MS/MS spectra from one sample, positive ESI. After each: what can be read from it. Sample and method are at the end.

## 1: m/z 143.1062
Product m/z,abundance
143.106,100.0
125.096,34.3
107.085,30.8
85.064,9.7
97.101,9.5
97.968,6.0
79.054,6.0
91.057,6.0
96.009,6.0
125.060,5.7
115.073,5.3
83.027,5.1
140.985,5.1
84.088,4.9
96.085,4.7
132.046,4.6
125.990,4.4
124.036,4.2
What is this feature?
Ion formula C8H15O2+; adduct and structure open. Observed at 86 s.
Possible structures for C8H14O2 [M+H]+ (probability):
  23% CCCC1CCCC(=O)O1
  12% 4,6-dimethyloxepan-2-one, CC1COC(=O)CC(C)C1
  10% 7-ethyloxepan-2-one, CCC1CCCCC(=O)O1
  7% 3-Butyldihydrofuran-2(3H)-one, CCCCC1CCOC1=O
  6% gamma-Octanolactone, CCCCC1CCC(=O)O1
  42% none of these
Peak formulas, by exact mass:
  79.054 C6H7+
  85.064 C5H9O+
  97.101 C7H13+
  107.085 C8H11+
  125.096 C8H13O+
  143.106 C8H15O2+ (precursor)

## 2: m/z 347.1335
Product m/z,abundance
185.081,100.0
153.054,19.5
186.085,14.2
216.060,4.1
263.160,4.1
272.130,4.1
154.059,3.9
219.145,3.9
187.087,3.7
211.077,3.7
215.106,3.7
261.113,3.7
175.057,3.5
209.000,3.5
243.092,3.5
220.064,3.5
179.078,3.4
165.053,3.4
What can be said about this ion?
Likely formula C15H22O9 ([M+H]+, ion C15H23O9+). Observed at 170 s.
Peak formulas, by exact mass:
  153.054 C8H9O3+
  185.081 C9H13O4+

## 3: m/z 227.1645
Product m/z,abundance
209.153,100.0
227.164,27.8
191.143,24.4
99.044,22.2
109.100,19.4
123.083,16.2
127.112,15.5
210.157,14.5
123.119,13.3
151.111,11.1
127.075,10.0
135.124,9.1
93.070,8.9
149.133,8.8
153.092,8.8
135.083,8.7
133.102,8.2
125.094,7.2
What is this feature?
Ion formula C13H23O3+; adduct and structure open. Observed at 195 s.
Peak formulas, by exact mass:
  93.070 C7H9+
  99.044 C5H7O2+
  127.075 C7H11O2+
  127.112 C8H15O+
  133.102 C10H13+
  149.133 C11H17+
  151.111 C10H15O+
  153.092 C9H13O2+
  191.143 C13H19O+
  209.153 C13H21O2+
  227.164 C13H23O3+ (precursor)

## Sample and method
Organism or sample type: Homo sapiens
Mass spectrometer: maXis
Material: house wall surface swab
Project: Amazon urbanization skin and environmental samples
